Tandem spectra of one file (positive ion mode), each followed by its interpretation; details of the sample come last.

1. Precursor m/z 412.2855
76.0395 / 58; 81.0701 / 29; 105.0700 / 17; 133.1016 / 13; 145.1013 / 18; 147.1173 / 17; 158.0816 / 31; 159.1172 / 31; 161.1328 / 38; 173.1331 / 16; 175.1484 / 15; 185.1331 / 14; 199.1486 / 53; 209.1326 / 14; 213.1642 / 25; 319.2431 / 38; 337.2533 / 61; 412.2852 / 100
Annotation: Level 3: related to the [M+H-2H2O]+ ion of Glycoursodeoxycholic acid, CC(CCC(=O)NCC(=O)O)C1CCC2C3C(O)CC4CC(O)CCC4(C)C3CCC12C, with -H2 (-2.0157 Da). That gives C26H38NO3+. Treat the relationship as a lead only. It comes off at 5.2 min. CE 30.
Peak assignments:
  412.2852 = C26H38NO3+ (precursor)
  337.2533 = C24H33O+ (C2H5NO2 lost)
  319.2431 = C24H31+ (C2H7NO3 lost)
  213.1642 = C16H21+
  209.1326 = C16H17+
  199.1486 = C15H19+
  185.1331 = C14H17+
  175.1484 = C13H19+
  173.1331 = C13H17+
  161.1328 = C12H17+
  159.1172 = C12H15+
  158.0816 = C7H12NO3+
  147.1173 = C11H15+
  145.1013 = C11H13+
  133.1016 = C10H13+
  105.0700 = C8H9+
  81.0701 = C6H9+
  76.0395 = C2H6NO2+

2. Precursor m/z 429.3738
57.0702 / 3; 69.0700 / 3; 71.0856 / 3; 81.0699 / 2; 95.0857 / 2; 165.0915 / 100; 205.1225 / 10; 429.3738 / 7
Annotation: The ion is C29H49O2+. Class: Prenol lipids. It comes off at 5.3 min. CE 30.
Peak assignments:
  429.3738 = C29H49O2+ (precursor)
  205.1225 = C13H17O2+
  165.0915 = C10H13O2+

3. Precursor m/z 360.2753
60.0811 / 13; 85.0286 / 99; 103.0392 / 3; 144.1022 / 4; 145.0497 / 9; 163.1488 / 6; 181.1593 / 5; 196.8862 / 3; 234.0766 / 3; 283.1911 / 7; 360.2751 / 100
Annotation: [M+H]+ of CAR 12:0;O, C19H37NO5 (rule-based lipid annotation). It comes off at 5.3 min. CE 30.
Peak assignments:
  360.2751 = C19H38NO5+ (precursor)
  283.1911 = C16H27O4+ (C3H11NO lost)
  181.1593 = C12H21O+
  163.1488 = C12H19+
  145.0497 = C6H9O4+
  85.0286 = C4H5O2+
  60.0811 = C3H10N+

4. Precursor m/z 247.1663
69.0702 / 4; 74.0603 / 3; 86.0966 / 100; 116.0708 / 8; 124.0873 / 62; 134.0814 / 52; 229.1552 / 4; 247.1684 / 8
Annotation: The ion is C11H23N2O4+. Class: Carboxylic acids and derivatives. It comes off at 5.3 min. CE 30.
Peak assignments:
  247.1684 = C11H23N2O4+ (precursor)
  134.0814 = C5H12NO3+
  116.0708 = C5H10NO2+
  86.0966 = C5H12N+
  69.0702 = C5H9+

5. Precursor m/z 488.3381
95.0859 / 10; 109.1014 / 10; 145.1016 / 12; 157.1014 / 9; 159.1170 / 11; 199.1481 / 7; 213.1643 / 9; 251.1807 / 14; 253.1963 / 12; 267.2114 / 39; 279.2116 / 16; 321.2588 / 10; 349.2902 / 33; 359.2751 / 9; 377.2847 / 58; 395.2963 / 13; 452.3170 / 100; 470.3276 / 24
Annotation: The ion is C29H46NO5+. Class: Steroids and steroid derivatives. It comes off at 5.4 min. CE 30.
Peak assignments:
  470.3276 = C29H44NO4+ (H2O lost)
  452.3170 = C29H42NO3+ (2 H2O lost)
  395.2963 = C27H39O2+ (C2H7NO3 lost)
  377.2847 = C27H37O+
  359.2751 = C27H35+
  349.2902 = C26H37+
  321.2588 = C24H33+
  279.2116 = C21H27+
  267.2114 = C20H27+
  253.1963 = C19H25+
  251.1807 = C19H23+
  213.1643 = C16H21+
  199.1481 = C15H19+
  159.1170 = C12H15+
  157.1014 = C12H13+
  145.1016 = C11H13+
  109.1014 = C8H13+
  95.0859 = C7H11+

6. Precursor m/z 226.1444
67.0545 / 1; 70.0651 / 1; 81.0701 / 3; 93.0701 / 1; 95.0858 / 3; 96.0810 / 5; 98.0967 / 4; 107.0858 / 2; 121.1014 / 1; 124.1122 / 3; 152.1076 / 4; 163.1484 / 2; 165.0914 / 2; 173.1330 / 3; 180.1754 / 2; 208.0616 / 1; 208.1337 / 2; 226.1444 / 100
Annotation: The ion is C12H20NO3+. It comes off at 5.5 min. CE 30.
Peak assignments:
  226.1444 = C12H20NO3+ (precursor)
  208.1337 = C12H18NO2+ (H2O lost)
  165.0914 = C10H13O2+ (C2H7NO lost)
  152.1076 = C9H14NO+ (C3H6O2 lost)
  124.1122 = C8H14N+
  121.1014 = C9H13+
  107.0858 = C8H11+
  98.0967 = C6H12N+
  96.0810 = C6H10N+
  95.0858 = C7H11+
  93.0701 = C7H9+
  81.0701 = C6H9+
  70.0651 = C4H8N+
  67.0545 = C5H7+

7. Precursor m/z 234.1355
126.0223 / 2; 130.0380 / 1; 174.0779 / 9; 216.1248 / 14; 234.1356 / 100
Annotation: The ion is C11H16N5O+. It comes off at 5.5 min. CE 30.
Peak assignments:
  234.1356 = C11H16N5O+ (precursor)
  216.1248 = C11H14N5+ (H2O lost)
  174.0779 = C8H8N5+ (C3H8O lost)

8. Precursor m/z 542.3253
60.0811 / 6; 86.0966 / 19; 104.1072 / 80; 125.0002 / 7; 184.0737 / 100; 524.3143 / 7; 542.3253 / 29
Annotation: The ion is C26H50NNaO7P+. Class: Glycerophospholipids. This ion alone may not settle the call. It comes off at 5.6 min. CE 30.
Peak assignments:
  542.3253 = C26H50NNaO7P+ (precursor)
  104.1072 = C5H14NO+
  86.0966 = C5H12N+
  60.0811 = C3H10N+

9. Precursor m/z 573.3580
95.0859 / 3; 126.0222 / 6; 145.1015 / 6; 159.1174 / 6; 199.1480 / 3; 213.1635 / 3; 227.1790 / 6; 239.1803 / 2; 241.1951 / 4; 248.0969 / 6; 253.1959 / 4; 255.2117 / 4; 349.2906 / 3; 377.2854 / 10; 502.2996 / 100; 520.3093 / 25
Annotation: Likely formula C29H49NO7S ([M+NH4]+, ion C29H53N2O7S+). Class: Steroids and steroid derivatives. It comes off at 5.6 min. CE 30.
Structure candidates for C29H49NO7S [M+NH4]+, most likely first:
  CC(=CCCC(C)C1CCC2C3C(O)CC4CC(O)CCC4(C)C3CC(O)C12C)C(=O)NCCS(=O)(=O)O (in silico) 15%
  something else 85%
Peak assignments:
  520.3093 = C29H46NO5S+ (2 H2O + NH3 lost)
  502.2996 = C29H44NO4S+ (H9NO3 lost)
  241.1951 = C18H25+
  159.1174 = C12H15+
  145.1015 = C11H13+
  126.0222 = C2H8NO3S+

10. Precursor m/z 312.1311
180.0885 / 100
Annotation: The ion is C12H18N5O5+. It comes off at 5.7 min. CE 30.
Structure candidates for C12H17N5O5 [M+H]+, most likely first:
  N2,N2-Dimethylguanosine, CN(C)c1nc2c(ncn2C2OC(CO)C(O)C2O)c(=O)[nH]1 14%
  something else 86%
Peak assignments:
  180.0885 = C7H10N5O+

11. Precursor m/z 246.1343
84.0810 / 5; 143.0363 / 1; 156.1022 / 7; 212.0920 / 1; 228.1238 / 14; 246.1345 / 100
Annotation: The ion is C11H20NO5+. It comes off at 5.7 min. CE 30.
Peak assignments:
  246.1345 = C11H20NO5+ (precursor)
  228.1238 = C11H18NO4+ (H2O lost)
  212.0920 = C10H14NO4+ (CH6O lost)
  156.1022 = C8H14NO2+ (C3H6O3 lost)
  84.0810 = C5H10N+

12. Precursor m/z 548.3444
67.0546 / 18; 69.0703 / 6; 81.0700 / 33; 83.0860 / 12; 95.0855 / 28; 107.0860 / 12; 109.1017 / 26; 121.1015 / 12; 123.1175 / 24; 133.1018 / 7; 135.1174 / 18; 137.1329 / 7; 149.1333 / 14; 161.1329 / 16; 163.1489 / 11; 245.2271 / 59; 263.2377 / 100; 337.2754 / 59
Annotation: Likely formula C27H46O10 ([M+NH4]+, ion C27H50NO10+). Class: Fatty Acyls. It comes off at 5.7 min. CE 30.
Peak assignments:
  337.2754 = C21H37O3+
  263.2377 = C18H31O+
  245.2271 = C18H29+
  163.1489 = C12H19+
  161.1329 = C12H17+
  149.1333 = C11H17+
  137.1329 = C10H17+
  135.1174 = C10H15+
  133.1018 = C10H13+
  123.1175 = C9H15+
  121.1015 = C9H13+
  109.1017 = C8H13+
  107.0860 = C8H11+
  95.0855 = C7H11+
  83.0860 = C6H11+
  81.0700 = C6H9+
  69.0703 = C5H9+
  67.0546 = C5H7+

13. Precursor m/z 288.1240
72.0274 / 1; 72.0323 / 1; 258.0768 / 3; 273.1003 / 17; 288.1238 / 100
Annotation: Likely formula C16H17NO4 ([M+H]+, ion C16H18NO4+). It comes off at 5.7 min. CE 30.
Structure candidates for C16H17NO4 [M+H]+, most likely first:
  7,8-dimethoxy-2,2-dimethyl-6H-pyrano[3,2-c]quinolin-5-one, COc1ccc2c3c(c(=O)[nH]c2c1OC)C=CC(C)(C)O3 10%
  1,2,5,8-tetramethoxy-9H-carbazole, COc1ccc2c([nH]c3c(OC)ccc(OC)c32)c1OC 10%
  1,2,7,8-tetramethoxy-9H-carbazole, COc1ccc2c([nH]c3c(OC)c(OC)ccc32)c1OC 9%
  1,2,4,8-tetramethoxy-9H-carbazole, COc1cc(OC)c2c([nH]c3c(OC)cccc32)c1OC 6%
  something else 65%
Peak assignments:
  288.1238 = C16H18NO4+ (precursor)
  273.1003 = C15H15NO4+•
  258.0768 = C14H12NO4+ (C2H6 lost)

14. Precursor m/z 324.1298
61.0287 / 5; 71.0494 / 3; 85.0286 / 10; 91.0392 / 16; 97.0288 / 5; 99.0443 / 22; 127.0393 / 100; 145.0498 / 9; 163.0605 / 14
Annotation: Likely formula C12H18O9 ([M+NH4]+, ion C12H22NO9+). It comes off at 5.7 min. CE 30.
Peak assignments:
  163.0605 = C6H11O5+
  145.0498 = C6H9O4+
  127.0393 = C6H7O3+
  99.0443 = C5H7O2+
  97.0288 = C5H5O2+
  91.0392 = C3H7O3+
  85.0286 = C4H5O2+
  61.0287 = C2H5O2+

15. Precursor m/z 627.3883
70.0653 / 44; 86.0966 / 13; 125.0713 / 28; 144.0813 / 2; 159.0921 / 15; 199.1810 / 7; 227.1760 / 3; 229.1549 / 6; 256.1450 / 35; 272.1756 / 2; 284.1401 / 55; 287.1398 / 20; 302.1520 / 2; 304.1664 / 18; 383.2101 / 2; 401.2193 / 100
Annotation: Likely formula C33H50N6O6 ([M+H]+, ion C33H51N6O6+). Class: Polypeptides. It comes off at 5.8 min. CE 30.
Structure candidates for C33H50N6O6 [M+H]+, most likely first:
  CCC(C)C(N)C(=O)NC(C(=O)N1CCCC1C(=O)NC(Cc1c[nH]c2ccccc12)C(=O)NC(C(=O)O)C(C)C)C(C)CC (in silico) 8%
  CCC(C)C(NC(=O)C(N)CC(C)C)C(=O)N1CCCC1C(=O)NC(Cc1c[nH]c2ccccc12)C(=O)NC(C(=O)O)C(C)C (in silico) 7%
  something else 85%
Peak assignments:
  401.2193 = C21H29N4O4+
  304.1664 = C16H22N3O3+
  287.1398 = C16H19N2O3+
  284.1401 = C16H18N3O2+
  256.1450 = C15H18N3O+
  229.1549 = C11H21N2O3+
  199.1810 = C11H23N2O+
  159.0921 = C10H11N2+
  125.0713 = C6H9N2O+
  86.0966 = C5H12N+
  70.0653 = C4H8N+

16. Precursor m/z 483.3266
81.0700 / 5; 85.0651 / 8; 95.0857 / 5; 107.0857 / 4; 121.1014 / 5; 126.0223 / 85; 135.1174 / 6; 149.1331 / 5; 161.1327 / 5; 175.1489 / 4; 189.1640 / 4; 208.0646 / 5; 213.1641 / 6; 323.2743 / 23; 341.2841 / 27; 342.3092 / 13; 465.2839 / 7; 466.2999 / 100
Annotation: The ion is C26H47N2O4S+. Class: Steroids and steroid derivatives. It comes off at 5.8 min. CE 30.
Peak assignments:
  466.2999 = C26H44NO4S+ (NH3 lost)
  341.2841 = C24H37O+
  323.2743 = C24H35+
  213.1641 = C16H21+
  208.0646 = C7H14NO4S+
  161.1327 = C12H17+
  149.1331 = C11H17+
  135.1174 = C10H15+
  126.0223 = C2H8NO3S+
  121.1014 = C9H13+
  107.0857 = C8H11+
  95.0857 = C7H11+
  85.0651 = C5H9O+
  81.0700 = C6H9+

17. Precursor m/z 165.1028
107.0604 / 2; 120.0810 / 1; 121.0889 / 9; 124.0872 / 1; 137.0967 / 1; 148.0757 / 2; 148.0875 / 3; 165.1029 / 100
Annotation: The ion is C9H13N2O+. It comes off at 5.8 min. CE 30.
Peak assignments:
  165.1029 = C9H13N2O+ (precursor)
  148.0757 = C9H10NO+ (NH3 lost)
  121.0889 = C8H11N+•
  120.0810 = C8H10N+ (CH3NO lost)
  107.0604 = C6H7N2+ (C3H6O lost)

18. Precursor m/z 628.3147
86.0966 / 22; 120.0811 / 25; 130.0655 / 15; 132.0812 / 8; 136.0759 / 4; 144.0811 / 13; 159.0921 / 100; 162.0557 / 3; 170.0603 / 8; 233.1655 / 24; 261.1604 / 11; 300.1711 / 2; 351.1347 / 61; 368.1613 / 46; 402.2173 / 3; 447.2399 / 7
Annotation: Likely formula C35H41N5O6 ([M+H]+, ion C35H42N5O6+). Class: Polypeptides. It comes off at 5.9 min. CE 30.
Structure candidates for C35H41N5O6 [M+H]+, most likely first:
  CCC(C)C(NC(=O)C(N)Cc1ccccc1)C(=O)NC(Cc1c[nH]c2ccccc12)C(=O)NC(Cc1ccc(O)cc1)C(=O)O (in silico) 9%
  CC(C)CC(NC(=O)C(N)Cc1ccccc1)C(=O)NC(Cc1c[nH]c2ccccc12)C(=O)NC(Cc1ccc(O)cc1)C(=O)O (in silico) 4%
  something else 87%
Peak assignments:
  447.2399 = C26H31N4O3+
  368.1613 = C20H22N3O4+
  351.1347 = C20H19N2O4+
  261.1604 = C15H21N2O2+
  233.1655 = C14H21N2O+
  170.0603 = C11H8NO+
  159.0921 = C10H11N2+
  144.0811 = C10H10N+
  132.0812 = C9H10N+
  130.0655 = C9H8N+
  120.0811 = C8H10N+
  86.0966 = C5H12N+

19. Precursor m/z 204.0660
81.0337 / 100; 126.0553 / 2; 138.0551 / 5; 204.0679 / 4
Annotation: Precursor ion composition C11H10NO3+; no structure assigned. It comes off at 6.0 min. CE 30.
Peak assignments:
  204.0679 = C11H10NO3+ (precursor)
  138.0551 = C7H8NO2+ (C4H2O lost)
  81.0337 = C5H5O+

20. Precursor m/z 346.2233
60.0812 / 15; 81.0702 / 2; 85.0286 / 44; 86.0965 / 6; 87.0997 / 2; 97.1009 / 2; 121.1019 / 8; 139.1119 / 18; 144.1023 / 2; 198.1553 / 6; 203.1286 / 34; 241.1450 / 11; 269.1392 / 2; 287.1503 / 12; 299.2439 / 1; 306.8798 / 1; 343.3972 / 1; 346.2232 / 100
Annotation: Level 3: CAR 10:1;O2 | C17H31NO6 | [M+H]+. Only the carbons, unsaturation and extra oxygens of the chain are known. It comes off at 6.0 min. CE 30.
Peak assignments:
  346.2232 = C17H32NO6+ (precursor)
  287.1503 = C14H23O6+ (C3H9N lost)
  269.1392 = C14H21O5+ (C3H11NO lost)
  241.1450 = C13H21O4+
  203.1286 = C10H19O4+
  139.1119 = C9H15O+
  121.1019 = C9H13+
  86.0965 = C5H12N+
  85.0286 = C4H5O2+
  60.0812 = C3H10N+

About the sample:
Organism or sample type: Homo sapiens
MS platform: Thermo Q Exactive Plus Orbitrap
Study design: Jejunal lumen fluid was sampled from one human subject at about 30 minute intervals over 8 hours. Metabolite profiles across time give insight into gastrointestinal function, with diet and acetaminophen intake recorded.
Method: HILIC, positive mode
Time: time point 10
Material: jejunum lumen supernatant
Sample metadata: factor: Time point 10
Project: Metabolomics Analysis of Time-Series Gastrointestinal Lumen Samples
